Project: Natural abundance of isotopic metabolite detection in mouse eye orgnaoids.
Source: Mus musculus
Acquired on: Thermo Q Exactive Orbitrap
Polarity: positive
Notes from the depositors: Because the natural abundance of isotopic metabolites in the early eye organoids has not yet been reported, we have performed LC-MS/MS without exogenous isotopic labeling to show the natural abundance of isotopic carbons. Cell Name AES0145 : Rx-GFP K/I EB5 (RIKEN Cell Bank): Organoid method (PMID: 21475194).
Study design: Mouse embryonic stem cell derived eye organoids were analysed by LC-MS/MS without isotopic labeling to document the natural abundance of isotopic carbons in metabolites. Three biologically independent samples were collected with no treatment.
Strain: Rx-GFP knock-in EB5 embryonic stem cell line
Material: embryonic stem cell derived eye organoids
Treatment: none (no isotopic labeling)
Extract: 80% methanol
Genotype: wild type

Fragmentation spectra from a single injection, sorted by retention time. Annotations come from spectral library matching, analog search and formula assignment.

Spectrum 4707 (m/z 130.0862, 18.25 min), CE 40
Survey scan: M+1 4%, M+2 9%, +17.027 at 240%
84.0807:1000 = C5H10N+ (CH2O2 lost);
130.0863:414 = precursor;
70.0651:23
Assignment: Ion C6H12NO2+, likely [M+H]+ of C6H11NO2; structure open. Class: Carboxylic acids and derivatives.

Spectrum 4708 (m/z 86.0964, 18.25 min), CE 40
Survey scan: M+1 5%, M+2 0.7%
86.0963:1000 = precursor;
69.0699:767 = C5H9+ (NH3 lost);
57.0576:202;
58.0653:125 = C3H8N+ (C2H4 lost);
69.0334:92;
68.0493:68;
56.0497:65 = C3H6N+ (C2H6 lost);
68.9260:53;
71.8953:53
Assignment: Composition C5H12N+; not identified further.

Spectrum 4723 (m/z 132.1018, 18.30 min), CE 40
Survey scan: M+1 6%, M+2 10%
86.0963:1000 = C5H12N+ (CH2O2 lost);
69.0700:64 = C5H9+ (CH5NO2 lost);
114.0644:39
Assignment: Ion C6H14NO2+, likely [M+H]+ of C6H13NO2; structure open. Class: Carboxylic acids and derivatives.
Chance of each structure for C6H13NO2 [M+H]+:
- 22% Isoleucine, CCC(C)C(N)C(=O)O
- 12% Leucine, CC(C)CC(N)C(=O)O
- 4% Norleucine, CCCCC(N)C(=O)O
- 62% other

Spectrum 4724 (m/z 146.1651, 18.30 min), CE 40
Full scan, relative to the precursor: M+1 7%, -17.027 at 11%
72.0807:1000 = C4H10N+ from *CCCCN;
112.1119:284;
129.1384:151 = C7H17N2+ (NH3 lost);
57.0337:104;
146.1651:96 = precursor;
58.0653:72 = C3H8N+ (C4H12N2 lost);
75.0916:55 = C3H11N2+ (C4H9N lost);
84.0807:51;
56.0497:27;
100.1118:21
Assignment: [M+H]+, C7H19N3, NCCCCNCCCN, spermidine [level 2]

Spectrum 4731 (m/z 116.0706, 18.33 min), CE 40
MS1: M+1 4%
72.0808:1000 = C4H10N+ (CO2 lost);
77.0701:122;
55.0546:92 = C4H7+ (CH3NO2 lost);
59.0597:24
Assignment: Composition C5H10NO2+; not identified further. Possibly formed in the source.

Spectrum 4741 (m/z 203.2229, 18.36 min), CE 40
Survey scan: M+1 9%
112.1120:1000;
129.1385:522 = C7H17N2+ from *CCCCNCCCN;
84.0807:140 = C5H10N+;
58.0654:77 = C3H8N+;
72.0808:50 = C4H10N+
Assignment: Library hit: Spermine; C10H26N4; [M+H]+; NCCCNCCCCNCCCN. No standard was run, so an isomer is possible. Class: Organonitrogen compounds.

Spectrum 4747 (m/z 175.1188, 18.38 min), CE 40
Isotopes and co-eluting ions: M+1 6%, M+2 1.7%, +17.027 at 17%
70.0652:1000 = C4H8N+;
116.0706:478 = C5H10NO2+ from *CCCC(N)C(=O)O;
60.0559:433;
175.1188:278 = precursor;
130.0974:176 = C5H12N3O+ (CH3NO lost);
158.0923:112 = C6H12N3O2+ (NH3 lost);
112.0869:61 = C5H10N3+ (CH5NO2 lost);
72.0807:47 = C4H10N+;
84.0807:37
Assignment: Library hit: Arginine; C6H14N4O2; [M+H]+; N=C(N)NCCCC(N)C(=O)O. Stereochemistry is not determined. (Organic acids and derivatives / Carboxylic acids and derivatives)

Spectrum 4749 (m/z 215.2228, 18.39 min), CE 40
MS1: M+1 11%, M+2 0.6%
84.0807:1000 = C5H10N+;
129.1385:163 = C7H17N2+ (C4H10N2 lost);
112.1120:138 = C7H14N+;
127.1228:114 = C7H15N2+ (C4H12N2 lost);
170.1462:65;
98.0962:40 = C6H12N+;
141.1387:36;
110.0962:31;
198.1416:31;
86.0964:31;
72.0807:30;
58.0653:27;
86.0598:21
Assignment: Ion C11H27N4+, likely [M+H]+ of C11H26N4; structure open. Class: Organonitrogen compounds.
Chance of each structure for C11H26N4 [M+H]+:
- 23% C=NCCCNCCCCNCCCN
- 6% 1,4,8,12-tetrazacyclopentadecane, C1CNCCCNCCNCCCNC1
- 4% 1,4,7,11-tetrazacyclopentadecane, C1CCNCCNCCNCCCNC1
- 67% other

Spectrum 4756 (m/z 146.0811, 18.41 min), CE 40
72.0808:1000 = C4H10N+ (C2H2O3 lost);
112.1120:280;
146.0811:165 = precursor;
129.1385:105;
75.0917:70;
57.0337:69 = C3H5O+ (C3H7NO2 lost);
58.0653:46 = C3H8N+ (C3H4O3 lost);
84.0807:45 = C5H10N+ (CH2O3 lost);
56.0497:24
Assignment: Ion C6H12NO3+, likely [M+H]+ of C6H11NO3; structure open. Class: Carboxylic acids and derivatives.

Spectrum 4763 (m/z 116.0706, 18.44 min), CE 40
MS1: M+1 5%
70.0652:1000 = C4H8N+ (CH2O2 lost);
116.0706:302 = precursor
Assignment: Composition C5H10NO2+; not identified further. Possibly formed in the source.

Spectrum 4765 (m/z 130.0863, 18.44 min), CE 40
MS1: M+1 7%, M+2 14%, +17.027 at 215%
84.0808:1000 = C5H10N+ (CH2O2 lost);
130.0863:496 = precursor;
113.1060:71;
111.0906:32;
112.0766:29;
70.0651:25
Assignment: Ion C6H12NO2+, likely [M+H]+ of C6H11NO2; structure open. Class: Carboxylic acids and derivatives.
Chance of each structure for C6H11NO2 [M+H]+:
- 40% Pipecolic acid, O=C(O)C1CCCCN1
- 60% other

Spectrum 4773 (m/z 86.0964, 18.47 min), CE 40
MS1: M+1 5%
86.0963:1000 = precursor;
69.0699:806 = C5H9+ (NH3 lost);
57.0575:330;
56.0498:78 = C3H6N+ (C2H6 lost);
58.0653:72 = C3H8N+ (C2H4 lost);
69.0337:69;
66.9925:46;
79.8706:46;
67.0543:43
Assignment: Composition C5H12N+; not identified further.

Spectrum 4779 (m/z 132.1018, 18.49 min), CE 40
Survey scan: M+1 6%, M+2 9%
86.0964:1000 = C5H12N+ (CH2O2 lost);
69.0699:59 = C5H9+ (CH5NO2 lost);
114.0647:23
Assignment: Ion C6H14NO2+, likely [M+H]+ of C6H13NO2; structure open. Class: Carboxylic acids and derivatives.
Chance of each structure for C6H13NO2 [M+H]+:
- 22% Isoleucine, CCC(C)C(N)C(=O)O
- 12% Leucine, CC(C)CC(N)C(=O)O
- 4% Norleucine, CCCCC(N)C(=O)O
- 62% other

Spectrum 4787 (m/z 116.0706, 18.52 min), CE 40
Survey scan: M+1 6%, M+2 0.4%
72.0808:1000 = C4H10N+ (CO2 lost);
77.0700:120;
55.0545:87 = C4H7+ (CH3NO2 lost);
59.0597:28
Assignment: Composition C5H10NO2+; not identified further. Possibly formed in the source.

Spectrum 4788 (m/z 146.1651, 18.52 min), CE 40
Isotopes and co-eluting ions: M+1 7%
72.0808:1000 = C4H10N+ from *CCCCN;
112.1120:249;
129.1386:112 = C7H17N2+ (NH3 lost);
146.1650:77 = precursor;
75.0916:56 = C3H11N2+ (C4H9N lost);
84.0808:53;
57.0338:51;
58.0655:43 = C3H8N+ (C4H12N2 lost)
Assignment: Putatively spermidine (C7H19N3, [M+H]+): C(CN)CNCCCCN. (Organic nitrogen compounds > Organonitrogen compounds)

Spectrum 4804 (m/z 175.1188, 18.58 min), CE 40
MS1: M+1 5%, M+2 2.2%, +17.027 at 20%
70.0652:1000 = C4H8N+;
116.0705:457 = C5H10NO2+ from *CCCC(N)C(=O)O;
60.0559:392;
175.1188:219 = precursor;
130.0973:170 = C5H12N3O+ (CH3NO lost);
158.0927:85 = C6H12N3O2+ (NH3 lost);
72.0807:52 = C4H10N+;
112.0867:50 = C5H10N3+ (CH5NO2 lost);
84.0808:49;
157.1078:23;
134.0905:21
Assignment: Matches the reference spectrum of Arginine. Formula C6H14N4O2, ion [M+H]+, structure N=C(N)NCCCC(N)C(=O)O.

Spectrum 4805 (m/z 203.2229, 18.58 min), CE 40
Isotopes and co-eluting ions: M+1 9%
112.1120:1000;
129.1385:492 = C7H17N2+ from *CCCCNCCCN;
84.0808:137 = C5H10N+;
58.0654:86 = C3H8N+;
72.0807:39 = C4H10N+
Assignment: Putatively Spermine (C10H26N4, [M+H]+): NCCCNCCCCNCCCN

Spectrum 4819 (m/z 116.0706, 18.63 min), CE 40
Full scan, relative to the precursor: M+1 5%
70.0652:1000 = C4H8N+ (CH2O2 lost);
116.0706:299 = precursor
Assignment: Composition C5H10NO2+; not identified further. Possibly formed in the source.

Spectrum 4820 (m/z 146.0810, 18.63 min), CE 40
72.0808:1000 = C4H10N+ (C2H2O3 lost);
112.1120:289;
146.0810:168 = precursor;
129.1386:110;
57.0338:91 = C3H5O+ (C3H7NO2 lost);
58.0654:64 = C3H8N+ (C3H4O3 lost);
75.0917:55;
84.0808:41 = C5H10N+ (CH2O3 lost);
56.0497:33;
128.0705:25;
72.0444:22
Assignment: Ion C6H12NO3+, likely [M+H]+ of C6H11NO3; structure open. Class: Carboxylic acids and derivatives.

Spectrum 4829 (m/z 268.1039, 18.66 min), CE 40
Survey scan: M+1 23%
136.0617:1000 = C5H6N5+;
100.1122:63;
141.1068:48;
57.9006:33
Assignment: Composition C10H14N5O4+; not identified further.
Chance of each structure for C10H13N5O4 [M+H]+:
- 21% 2-(hydroxymethyl)-5-(2-imino-1H-purin-9-yl)oxolane-3,4-diol, N=c1nc2c(c[nH]1)ncn2C1OC(CO)C(O)C1O
- 9% Adenosine, Nc1ncnc2c1ncn2C1OC(CO)C(O)C1O
- 5% 2-(6-aminopurin-9-yl)oxane-3,4,5-triol, Nc1ncnc2c1ncn2C1OCC(O)C(O)C1O
- 4% Nc1nncc2c1ncn2C1OC(CO)C(O)C1O
- 61% other

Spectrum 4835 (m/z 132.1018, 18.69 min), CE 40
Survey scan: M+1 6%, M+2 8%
86.0963:1000 = C5H12N+ (CH2O2 lost);
69.0699:59 = C5H9+ (CH5NO2 lost);
114.0646:41
Assignment: Ion C6H14NO2+, likely [M+H]+ of C6H13NO2; structure open. Class: Carboxylic acids and derivatives.
Chance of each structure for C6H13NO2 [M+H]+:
- 22% Isoleucine, CCC(C)C(N)C(=O)O
- 12% Leucine, CC(C)CC(N)C(=O)O
- 4% Norleucine, CCCCC(N)C(=O)O
- 62% other

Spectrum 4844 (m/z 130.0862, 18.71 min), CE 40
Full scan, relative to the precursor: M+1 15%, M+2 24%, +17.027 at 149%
84.0807:1000 = C5H10N+ (CH2O2 lost);
130.0862:471 = precursor;
113.1064:88;
70.0651:41 = C4H8N+ (C2H4O2 lost);
112.0764:31;
111.0906:23
Assignment: Ion C6H12NO2+, likely [M+H]+ of C6H11NO2; structure open. Class: Carboxylic acids and derivatives.
Chance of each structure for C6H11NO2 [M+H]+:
- 40% Pipecolic acid, O=C(O)C1CCCCN1
- 60% other
